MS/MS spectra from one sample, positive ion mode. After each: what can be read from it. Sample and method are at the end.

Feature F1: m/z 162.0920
120.0814 = 100.0 [C8H10N+ (C2H2O lost)]
134.0606 = 80.2 [C8H8NO+ (C2H4 lost)]
139.0576 = 5.4
148.0630 = 4.9
106.0659 = 4.9 [C7H8N+ (C3H4O lost)]
130.0524 = 4.8
112.0526 = 4.5
162.0916 = 4.0 [precursor]
107.0499 = 2.9
145.0849 = 2.4
133.0528 = 2.1
Assignment: Composition C10H12NO+; not identified further. Elutes at 2.5 min.

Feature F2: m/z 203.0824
161.0714 = 100.0 [C9H9N2O+ (C2H2O lost)]
185.0715 = 49.2 [C11H9N2O+ (H2O lost)]
158.1181 = 26.1
86.0972 = 19.3
203.0821 = 12.5 [precursor]
155.0820 = 2.3
134.0605 = 2.2
Assignment: C11H11N2O2+; most likely C11H10N2O2 as [M+H]+. No structure assigned. Elutes at 2.5 min.
Candidates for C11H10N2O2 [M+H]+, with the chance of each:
- N-(4-oxo-1H-quinolin-3-yl)acetamide, CC(=O)Nc1c[nH]c2ccccc2c1=O: 0.13
- something else: 0.87

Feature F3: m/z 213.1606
213.1606 = 100.0 [precursor]
153.1393 = 31.9 [C9H17N2+ (C2H4O2 lost)]
99.0925 = 22.4 [C5H11N2+ (C6H10O2 lost)]
181.1342 = 16.4 [C10H17N2O+ (CH4O lost)]
85.0769 = 3.7 [C4H9N2+ (C7H12O2 lost)]
115.0761 = 3.5 [C6H11O2+ (C5H10N2 lost)]
151.0737 = 2.3
87.0813 = 1.3
97.0769 = 1.2
168.1026 = 1.1
130.0869 = 1.0
167.1187 = 0.9
195.1138 = 0.9
195.0932 = 0.9
Assignment: Composition C11H21N2O2+; not identified further. Elutes at 2.5 min.

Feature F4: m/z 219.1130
160.0764 = 100.0 [C10H10NO+ (C2H5NO lost)]
159.0924 = 53.4 [C10H11N2+ (C2H4O2 lost)]
177.1029 = 25.9 [C10H13N2O+ (C2H2O lost)]
201.1030 = 19.6 [C12H13N2O+ (H2O lost)]
120.0815 = 17.5 [C8H10N+ (C4H5NO2 lost)]
219.1124 = 15.3 [precursor]
132.0814 = 12.0 [C9H10N+ (C3H5NO2 lost)]
84.0453 = 5.9 [C4H6NO+ (C8H9NO lost)]
174.0558 = 4.9 [C10H8NO2+ (C2H7N lost)]
132.0450 = 4.3 [C8H6NO+ (C4H9NO lost)]
178.0871 = 3.7
130.0658 = 3.7
177.0804 = 2.4
118.0658 = 2.4
Assignment: C12H15N2O2+; most likely C12H14N2O2 as [M+H]+. No structure assigned. Class: Indoles and derivatives. Elutes at 2.5 min.
Candidates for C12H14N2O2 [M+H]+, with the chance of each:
- N-Acetylserotonin, CC(=O)NCCc1c[nH]c2ccc(O)cc12: 0.11
- 3a-acetoxyl-1,2,3,3a,8,8a-hexahydropyrrolo-[2,3-b]indol, CC(=O)OC12CCNC1Nc1ccccc12: 0.03
- something else: 0.86

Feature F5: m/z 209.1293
181.1341 = 100.0 [C10H17N2O+ (CO lost)]
209.1292 = 43.1 [precursor]
125.0716 = 21.7 [C6H9N2O+ (C5H8O lost)]
84.0816 = 8.7 [C5H10N+ (C6H7NO2 lost)]
191.1549 = 4.3
97.0768 = 2.5
153.1392 = 2.2
Assignment: Composition C11H17N2O2+; not identified further. This ion alone may not settle the call. Elutes at 2.6 min.

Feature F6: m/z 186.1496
186.1495 = 100.0 [precursor]
123.1175 = 81.2 [C9H15+ (CH5NO2 lost)]
86.0609 = 80.9 [C4H8NO+ (C6H12O lost)]
85.0657 = 52.1 [C5H9O+ (C5H11NO lost)]
130.0869 = 27.6 [C6H12NO2+ (C4H8 lost)]
81.0708 = 13.4 [C6H9+ (C4H11NO2 lost)]
112.0764 = 13.4 [C6H10NO+ (C4H10O lost)]
168.1389 = 10.0 [C10H18NO+ (H2O lost)]
86.0973 = 7.3 [C5H12N+ (C5H8O2 lost)]
141.1110 = 2.6
95.0864 = 2.4
158.1182 = 2.2
87.1005 = 2.1
83.0864 = 1.8
Assignment: Composition C10H20NO2+; not identified further. Elutes at 2.6 min.

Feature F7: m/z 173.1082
173.1079 = 100.0 [precursor]
145.0766 = 21.4 [C9H9N2+ (C2H4 lost)]
130.0657 = 13.8 [C9H8N+ (C2H5N lost)]
95.0612 = 7.6 [C5H7N2+ (C6H6 lost)]
105.0706 = 6.1 [C8H9+ (C3H4N2 lost)]
118.0658 = 6.0 [C8H8N+ (C3H5N lost)]
146.0606 = 5.9
91.0550 = 5.4 [C7H7+ (C4H6N2 lost)]
131.0610 = 3.0 [C8H7N2+ (C3H6 lost)]
156.0450 = 2.4
150.0148 = 2.3
122.0200 = 1.6
86.0974 = 0.9
95.0863 = 0.6
Assignment: Ion formula probably C11H13N2+. Elutes at 2.6 min.

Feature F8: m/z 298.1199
298.1199 = 100.0 [precursor]
153.0665 = 77.3 [C7H9N2O2+ (C9H7NO lost)]
226.0595 = 44.8
150.1159 = 44.1
270.1244 = 42.8 [C15H16N3O2+ (CO lost)]
125.0716 = 35.2 [C6H9N2O+ (C10H7NO2 lost)]
197.0720 = 22.4 [C12H9N2O+ (C4H7NO2 lost)]
280.1452 = 21.2
253.0973 = 20.7
146.0607 = 20.0 [C9H8NO+ (C7H8N2O2 lost)]
153.1026 = 17.8
132.0450 = 14.7 [C8H6NO+ (C8H10N2O2 lost)]
137.0716 = 14.5 [C7H9N2O+ (C9H7NO2 lost)]
213.0644 = 12.8
Assignment: C16H16N3O3+; most likely C16H15N3O3 as [M+H]+. No structure assigned. Elutes at 2.6 min.

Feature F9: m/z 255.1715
151.0760 = 100.0 [C9H11O2+ (C4H12N2O lost)]
210.1133 = 53.1 [C11H16NO3+ (C2H7N lost)]
168.1026 = 17.0 [C9H14NO2+ (C4H9NO lost)]
177.1029 = 9.8 [C10H13N2O+ (C3H10O2 lost)]
195.1137 = 6.5 [C10H15N2O2+ (C3H8O lost)]
237.1241 = 6.4
255.1716 = 6.0 [precursor]
181.0980 = 5.1 [C9H13N2O2+ (C4H10O lost)]
155.1184 = 4.2 [C8H15N2O+ (C5H8O2 lost)]
119.0499 = 3.6
91.0551 = 3.4
163.0737 = 3.1
182.1382 = 2.9
193.0866 = 2.9
Assignment: C13H23N2O3+; most likely C13H19NO3 as [M+NH4]+. No structure assigned. Elutes at 2.7 min.
Candidates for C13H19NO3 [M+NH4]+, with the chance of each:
- CCCC(=O)NCCc1ccc(O)c(OC)c1 (in silico): 0.15
- COc1cc(CCNC(=O)C(C)C)ccc1O (in silico): 0.06
- something else: 0.79

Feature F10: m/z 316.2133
102.0921 = 100.0 [C5H12NO+]
316.2119 = 53.9 [precursor]
123.1175 = 22.5 [C9H15+ (C7H15NO5 lost)]
81.0708 = 6.1 [C6H9+]
84.0817 = 4.8 [C5H10N+]
102.0558 = 4.6 [C4H8NO2+]
115.0397 = 4.4 [C5H7O3+]
128.1075 = 4.3 [C7H14NO+ (C9H16O4 lost)]
298.1192 = 3.1
122.0971 = 2.4
184.1704 = 2.2
Assignment: C16H30NO5+; most likely C16H29NO5 as [M+H]+. No structure assigned. Class: Fatty Acyls. Elutes at 2.7 min.
Candidates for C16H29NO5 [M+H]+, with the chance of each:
- COC(=O)CCC(=O)OCCN1C(C)(C)CC(O)CC1(C)C: 0.11
- CC1(C)CC(OC(=O)CCCC(=O)O)CC(C)(C)N1CCO (in silico): 0.03
- COC(=O)CCC(=O)OC1CC(C)(C)N(CCO)C(C)(C)C1 (in silico): 0.03
- something else: 0.83

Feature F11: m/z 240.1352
240.1352 = 100.0 [precursor]
127.0872 = 87.0 [C6H11N2O+ (C5H7NO2 lost)]
196.1216 = 21.2 [C10H16N2O2+•]
197.1292 = 20.7 [C10H17N2O2+ (HNCO lost)]
82.0660 = 16.8 [C5H8N+ (C6H10N2O3 lost)]
195.1136 = 13.3 [C10H15N2O2+ (CH3NO lost)]
128.0712 = 12.5 [C6H10NO2+ (C5H8N2O lost)]
109.0768 = 12.2 [C6H9N2+ (C5H9NO3 lost)]
153.0664 = 9.6 [C7H9N2O2+ (C4H9NO lost)]
196.1452 = 6.0 [C10H18N3O+ (CO2 lost)]
198.0880 = 5.8 [C8H12N3O3+ (C3H6 lost)]
110.0607 = 4.1 [C6H8NO+ (C5H10N2O2 lost)]
86.0974 = 3.2
223.1086 = 3.1
Assignment: Ion formula probably C11H18N3O3+. Elutes at 2.7 min.

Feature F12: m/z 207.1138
179.1183 = 100.0 [C10H15N2O+ (CO lost)]
207.1133 = 51.3 [precursor]
82.0659 = 10.3 [C5H8N+ (C6H7NO2 lost)]
151.1234 = 4.9 [C9H15N2+ (C2O2 lost)]
Assignment: Composition C11H15N2O2+; not identified further. Elutes at 2.7 min.
Candidates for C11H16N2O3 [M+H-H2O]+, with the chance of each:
- O=C(O)C1CCCN1C(=O)C1=NCCCC1 (in silico): 0.13
- something else: 0.87

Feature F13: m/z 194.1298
194.1296 = 100.0 [precursor]
153.1028 = 45.8 [C8H13N2O+ (C2H3N lost)]
152.1188 = 27.8 [C8H14N3+ (C2H2O lost)]
151.1110 = 16.4 [C8H13N3+•]
80.0504 = 8.8 [C5H6N+ (C5H10N2O lost)]
176.1189 = 7.7 [C10H14N3+ (H2O lost)]
135.0922 = 6.0 [C8H11N2+ (C2H5NO lost)]
152.0713 = 3.1
149.1080 = 2.3 [C9H13N2+ (CH3NO lost)]
177.1392 = 2.0
134.0607 = 2.0 [C8H8NO+ (C2H8N2 lost)]
111.0924 = 1.8
148.0762 = 1.1
105.0706 = 1.0
Assignment: Composition C10H16N3O+; not identified further. Elutes at 2.7 min.

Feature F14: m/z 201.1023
159.0923 = 100.0 [C10H11N2+ (C2H2O lost)]
201.1001 = 26.2
132.0814 = 18.4 [C9H10N+ (C3H3NO lost)]
160.0763 = 6.8 [C10H10NO+ (C2H3N lost)]
86.0973 = 6.7
173.1293 = 4.1
130.0657 = 2.7
184.0756 = 2.6
115.0873 = 2.1
158.0848 = 2.1
Assignment: Composition C12H13N2O+; not identified further. Elutes at 2.7 min.

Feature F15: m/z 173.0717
145.0765 = 100.0 [C9H9N2+ (CO lost)]
173.0715 = 78.5 [precursor]
130.0656 = 67.8 [C9H8N+ (HNCO lost)]
146.0604 = 24.6 [C9H8NO+ (HCN lost)]
118.0657 = 23.5 [C8H8N+ (C2HNO lost)]
131.0609 = 14.1 [C8H7N2+ (C2H2O lost)]
156.0448 = 9.0 [C10H6NO+ (NH3 lost)]
Assignment: Composition C10H9N2O+; not identified further. Elutes at 2.7 min.

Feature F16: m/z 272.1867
272.1869 = 100.0 [precursor]
123.1175 = 26.7 [C9H15+ (C5H11NO4 lost)]
140.1439 = 10.1 [C9H18N+ (C5H8O4 lost)]
81.0708 = 8.4 [C6H9+ (C8H17NO4 lost)]
84.0816 = 6.0 [C5H10N+ (C9H16O4 lost)]
115.0397 = 5.8 [C5H7O3+ (C9H19NO lost)]
254.0930 = 3.7
172.1338 = 3.3 [C9H18NO2+ (C5H8O2 lost)]
208.0956 = 2.6
115.0761 = 1.8 [C6H11O2+ (C8H15NO2 lost)]
130.0659 = 1.8 [C9H8N+ (C5H18O4 lost)]
146.0607 = 1.6 [C9H8NO+ (C5H18O3 lost)]
95.0864 = 1.6 [C7H11+ (C7H15NO4 lost)]
133.0500 = 1.5 [C5H9O4+ (C9H17N lost)]
Assignment: C14H26NO4+; most likely C14H25NO4 as [M+H]+. No structure assigned. Elutes at 2.7 min.
Candidates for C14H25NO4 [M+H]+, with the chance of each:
- COC(=O)CCC(=O)OC1CC(C)(C)NC(C)(C)C1: 0.38
- CC1(C)CC(OC(=O)CCCC(=O)O)CC(C)(C)N1: 0.37
- something else: 0.25

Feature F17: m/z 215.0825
155.0609 = 100.0 [C10H7N2+ (C2H4O2 lost)]
174.0556 = 56.2 [C10H8NO2+ (C2H3N lost)]
215.0827 = 15.6 [precursor]
173.0716 = 10.3 [C10H9N2O+ (C2H2O lost)]
197.1081 = 8.3
Assignment: Composition C12H11N2O2+; not identified further. Elutes at 2.7 min.

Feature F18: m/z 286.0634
113.9992 = 100.0 [C2H5NNaOS+ (C10H8N2O lost)]
286.0633 = 71.3 [precursor]
195.0537 = 28.4 [C10H8N2NaO+ (C2H5NOS lost)]
197.0694 = 18.4 [C10H10N2NaO+ (C2H3NOS lost)]
173.0717 = 10.7 [C10H9N2O+ (C2H4NNaOS lost)]
263.0350 = 5.9
227.1665 = 5.5
84.9606 = 4.6
235.0398 = 4.6
245.0239 = 4.5
217.0292 = 3.8
258.1133 = 3.4
244.1930 = 2.9
256.1179 = 2.7
Assignment: C12H13N3NaO2S+; most likely C12H13N3O2S as [M+Na]+. No structure assigned. Elutes at 2.7 min.

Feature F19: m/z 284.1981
225.1606 = 100.0 [C12H21N2O2+ (C2H5NO lost)]
284.1979 = 73.9 [precursor]
242.1872 = 53.6 [C12H24N3O2+ (C2H2O lost)]
126.0920 = 15.6 [C7H12NO+ (C7H14N2O2 lost)]
197.1656 = 13.7 [C11H21N2O+ (C3H5NO2 lost)]
84.0817 = 13.1 [C5H10N+]
141.1028 = 12.4 [C7H13N2O+ (C7H13NO2 lost)]
86.0974 = 5.5 [C5H12N+ (C9H14N2O3 lost)]
112.0765 = 5.0 [C6H10NO+ (C8H16N2O2 lost)]
224.1766 = 4.5 [C12H22N3O+ (C2H4O2 lost)]
256.2029 = 4.2 [C13H26N3O2+ (CO lost)]
266.1875 = 3.2
207.1502 = 3.1
113.1080 = 2.0
Assignment: Composition C14H26N3O3+; not identified further. Elutes at 2.8 min.

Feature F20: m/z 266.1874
221.1657 = 100.0 [C13H21N2O+ (CH3NO lost)]
266.1873 = 25.6 [precursor]
178.1234 = 19.7 [C11H16NO+ (C3H8N2O lost)]
249.1608 = 12.9 [C14H21N2O2+ (NH3 lost)]
108.0816 = 8.9 [C7H10N+ (C7H14N2O2 lost)]
136.0763 = 6.9 [C8H10NO+ (C6H14N2O lost)]
223.1449 = 6.2 [C12H19N2O2+ (C2H5N lost)]
193.1708 = 4.9 [C12H21N2+ (C2H3NO2 lost)]
248.1768 = 3.3
86.0973 = 2.7
249.1242 = 2.3
Assignment: Ion formula probably C14H24N3O2+. Elutes at 2.8 min.

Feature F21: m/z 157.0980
129.1029 = 100.0 [C6H13N2O+ (CO lost)]
86.0973 = 94.2 [C5H12N+ (C2HNO2 lost)]
157.0979 = 39.8 [precursor]
Assignment: C7H13N2O2+; most likely C7H12N2O2 as [M+H]+. No structure assigned. Elutes at 2.8 min.

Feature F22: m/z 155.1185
155.1184 = 100.0 [precursor]
127.1236 = 39.6 [C7H15N2+ (CO lost)]
86.0973 = 18.9 [C5H12N+ (C3H3NO lost)]
98.0972 = 13.3 [C6H12N+ (C2H3NO lost)]
99.0561 = 8.6 [C4H7N2O+ (C4H8 lost)]
112.0638 = 5.8
84.0816 = 4.3 [C5H10N+ (C3H5NO lost)]
91.0550 = 4.1 [C7H7+ (CH8N2O lost)]
100.1129 = 2.8 [C6H14N+ (C2HNO lost)]
96.0816 = 1.8 [C6H10N+ (C2H5NO lost)]
87.0562 = 1.6 [C3H7N2O+ (C5H8 lost)]
110.0973 = 1.5
85.0769 = 0.9
113.0716 = 0.8
Assignment: Composition C8H15N2O+; not identified further. Elutes at 2.8 min.

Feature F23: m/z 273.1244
273.1237 = 100.0 [precursor]
153.1028 = 29.4 [C8H13N2O+ (C7H4O2 lost)]
121.0655 = 19.4 [C8H9O+ (C7H8N2O2 lost)]
255.1136 = 12.7 [C15H15N2O2+ (H2O lost)]
195.0925 = 6.1 [C13H11N2+ (C2H6O3 lost)]
258.0838 = 6.1
237.1032 = 5.9 [C15H13N2O+ (2 H2O lost)]
209.1085 = 4.2 [C14H13N2+ (CH2O2 + H2O lost)]
139.0849 = 3.9
173.1057 = 3.0
163.0734 = 2.7
182.0845 = 2.5
225.1031 = 2.4 [C14H13N2O+ (CH4O2 lost)]
181.0854 = 1.6
Assignment: C15H17N2O3+; most likely C15H16N2O3 as [M+H]+. No structure assigned. Class: Harmala alkaloids. Elutes at 2.8 min.
Candidates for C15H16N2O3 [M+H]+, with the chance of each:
- 4-(9H-Pyrido[3,4-b]indol-1-yl)-1,2,4-butanetriol, OCC(O)CC(O)c1nccc2c1[nH]c1ccccc12: 0.37
- something else: 0.63

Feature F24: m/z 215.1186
215.1184 = 100.0 [precursor]
187.1237 = 89.7 [C12H15N2+ (CO lost)]
197.1081 = 67.8 [C13H13N2+ (H2O lost)]
160.1127 = 45.5 [C11H14N+ (C2HNO lost)]
170.0970 = 22.6 [C12H12N+ (CH3NO lost)]
91.0550 = 10.9 [C7H7+ (C6H8N2O lost)]
155.0609 = 9.6 [C10H7N2+ (C3H8O lost)]
169.1342 = 5.8
174.0556 = 5.8
114.0557 = 3.5
86.0973 = 2.9
141.1026 = 2.5
146.0605 = 2.5
124.0636 = 2.3
Assignment: Composition C13H15N2O+; not identified further. Elutes at 2.8 min.

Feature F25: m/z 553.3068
277.1557 = 100.0 [C15H21N2O3+]
136.0763 = 57.0 [C8H10NO+]
306.1799 = 38.6
249.1609 = 17.6 [C14H21N2O2+]
86.0974 = 15.5 [C5H12N+]
107.0498 = 12.2 [C7H7O+]
171.1135 = 12.0 [C8H15N2O2+]
307.1824 = 11.0
270.0891 = 4.6 [C14H12N3O3+]
204.1398 = 4.3 [C13H18NO+]
232.1354 = 3.4
270.1265 = 2.8
311.1368 = 2.5
269.0916 = 2.2
Assignment: Composition C30H41N4O6+; not identified further. Class: Carboxylic acids and derivatives. Elutes at 2.8 min.

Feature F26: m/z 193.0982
148.0761 = 100.0 [C9H10NO+ (CH3NO lost)]
176.0712 = 56.6 [C10H10NO2+ (NH3 lost)]
130.0657 = 15.8 [C9H8N+ (CH5NO2 lost)]
100.0401 = 8.3 [C4H6NO2+ (C6H7N lost)]
193.0977 = 3.1 [precursor]
Assignment: C10H13N2O2+; most likely C10H12N2O2 as [M+H]+. No structure assigned. Elutes at 2.8 min.

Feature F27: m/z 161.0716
161.0714 = 100.0 [precursor]
118.0658 = 85.7 [C8H8N+ (HNCO lost)]
144.0449 = 57.6 [C9H6NO+ (NH3 lost)]
134.0605 = 19.6 [C8H8NO+ (HCN lost)]
133.0765 = 5.3 [C8H9N2+ (CO lost)]
106.0658 = 2.9
91.0550 = 1.9
Assignment: Composition C9H9N2O+; not identified further. Class: Indoles and derivatives. Elutes at 2.8 min.

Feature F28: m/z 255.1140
255.1130 = 100.0 [precursor]
169.0767 = 20.7 [C11H9N2+ (C4H6O2 lost)]
238.0868 = 9.7 [C15H12NO2+ (NH3 lost)]
138.0667 = 5.0
135.0924 = 3.7 [C8H11N2+ (C7H4O2 lost)]
211.1246 = 3.0 [C14H15N2+ (CO2 lost)]
94.0296 = 3.0 [C5H4NO+ (C10H11NO lost)]
183.0922 = 2.7 [C12H11N2+ (C3H4O2 lost)]
86.0974 = 2.6
237.1043 = 2.1 [C15H13N2O+ (H2O lost)]
209.1091 = 2.0 [C14H13N2+ (CH2O2 lost)]
237.0762 = 2.0
121.0659 = 1.9 [C8H9O+ (C7H6N2O lost)]
195.1143 = 1.8
Assignment: Composition C15H15N2O2+; not identified further. Elutes at 2.9 min.

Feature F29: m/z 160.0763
160.0763 = 100.0 [precursor]
132.0814 = 28.7 [C9H10N+ (CO lost)]
132.0451 = 13.1 [C8H6NO+ (C2H4 lost)]
142.0658 = 9.2 [C10H8N+ (H2O lost)]
118.0659 = 8.4 [C8H8N+ (C2H2O lost)]
115.0549 = 3.6 [C9H7+ (CH3NO lost)]
117.0581 = 1.6
125.1332 = 0.8
83.0864 = 0.7
140.0499 = 0.6
Assignment: Composition C10H10NO+; not identified further. Elutes at 2.9 min.

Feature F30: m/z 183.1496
138.1283 = 100.0 [C9H16N+ (CH3NO lost)]
155.1185 = 96.8 [C8H15N2O+ (C2H4 lost)]
183.1499 = 57.0 [precursor]
127.1236 = 55.7 [C7H15N2+ (C3H4O lost)]
155.1547 = 41.7 [C9H19N2+ (CO lost)]
86.0973 = 25.9 [C5H12N+ (C5H7NO lost)]
98.0973 = 13.5 [C6H12N+ (C4H7NO lost)]
99.0561 = 9.6 [C4H7N2O+ (C6H12 lost)]
113.9644 = 3.9
84.0817 = 3.4
126.1285 = 2.8
112.0638 = 2.7
87.0562 = 2.4
127.0874 = 2.3
Assignment: Composition C10H19N2O+; not identified further. Elutes at 2.9 min.

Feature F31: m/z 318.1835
259.1451 = 100.0 [C15H19N2O2+ (C2H5NO lost)]
318.1820 = 55.3 [precursor]
276.1717 = 54.3 [C15H22N3O2+ (C2H2O lost)]
84.0817 = 17.5 [C5H10N+]
231.1500 = 13.9 [C14H19N2O+ (C3H5NO2 lost)]
175.0873 = 12.8 [C10H11N2O+ (C7H13NO2 lost)]
120.0815 = 11.2 [C8H10N+ (C9H14N2O3 lost)]
126.0920 = 9.7 [C7H12NO+ (C10H12N2O2 lost)]
258.1608 = 6.2 [C15H20N3O+ (C2H4O2 lost)]
91.0550 = 5.8 [C7H7+]
203.0821 = 5.5 [C11H11N2O2+ (C6H13NO lost)]
112.0765 = 4.7 [C6H10NO+]
211.1450 = 4.6 [C11H19N2O2+ (C6H5NO lost)]
129.1030 = 4.4 [C6H13N2O+ (C11H11NO2 lost)]
Assignment: C17H24N3O3+; most likely C17H23N3O3 as [M+H]+. No structure assigned. Class: Carboxylic acids and derivatives. Elutes at 2.9 min.
Candidates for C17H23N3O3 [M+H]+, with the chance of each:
- CC(=O)NCCCCC1NC(=O)C(Cc2ccccc2)NC1=O (in silico): 0.17
- something else: 0.83

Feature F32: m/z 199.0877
181.0766 = 100.0 [C12H9N2+ (H2O lost)]
199.0872 = 65.9 [precursor]
126.1283 = 7.6
171.1498 = 5.8
154.0656 = 3.9
154.1232 = 3.0
Assignment: Composition C12H11N2O+; not identified further. Elutes at 2.9 min.

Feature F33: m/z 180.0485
117.0580 = 100.0 [C8H7N+•]
180.0484 = 89.7 [precursor]
163.0456 = 80.8 [C9H9NS+•]
121.0654 = 75.8 [C8H9O+ (CHNS lost)]
165.0249 = 17.4 [C8H7NOS+•]
105.0342 = 13.5 [C7H5O+ (C2H5NS lost)]
148.0219 = 8.1 [C8H6NS+ (CH4O lost)]
132.0450 = 7.8 [C8H6NO+ (CH4S lost)]
138.0919 = 5.3
93.0706 = 3.1
Assignment: C9H10NOS+; most likely C9H9NOS as [M+H]+. No structure assigned. Class: Indoles and derivatives. Elutes at 2.9 min.
Candidates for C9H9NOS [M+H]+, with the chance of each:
- 3-methylsulfinyl-1H-indole, CS(=O)c1c[nH]c2ccccc12: 0.21
- something else: 0.79

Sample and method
Listed for the study as a whole: Epicoccum, Bacillus
Instrument: Q Exactive
Preparation in this study: Crude extracts of 1 L cultures grown for 1 week; analysed on a Q Exactive mass spectrometer.
Time: 1 week
Material: crude extract of culture
Title: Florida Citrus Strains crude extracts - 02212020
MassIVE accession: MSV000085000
